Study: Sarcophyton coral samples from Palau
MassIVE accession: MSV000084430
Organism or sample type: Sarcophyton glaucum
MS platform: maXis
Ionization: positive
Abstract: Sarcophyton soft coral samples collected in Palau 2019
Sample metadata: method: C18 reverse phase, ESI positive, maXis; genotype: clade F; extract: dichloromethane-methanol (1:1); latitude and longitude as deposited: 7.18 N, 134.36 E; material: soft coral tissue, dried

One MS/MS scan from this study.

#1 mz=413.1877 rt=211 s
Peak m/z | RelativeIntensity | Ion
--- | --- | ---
107.058 | 4 | 
159.060 | 4 | C11H8F+
337.170 | 4 | C21H22FN2O+ (C2H4O3 lost)
351.148 | 5 | 
353.163 | 93 | C21H23NO4+•
354.168 | 18 | 
355.180 | 23 | C21H24FN2O2+ (C2H2O2 lost)
357.195 | 6 | 
369.200 | 6 | 
371.176 | 6 | C21H24FN2O3+ (C2H2O lost)
395.178 | 6 | C23H24FN2O3+ (H2O lost)
411.173 | 5 | 
413.187 | 100 | C23H26FN2O4+ (precursor)

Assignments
1 (413.1877): Best formula C23H25FN2O4 as [M+H]+; not identified further.
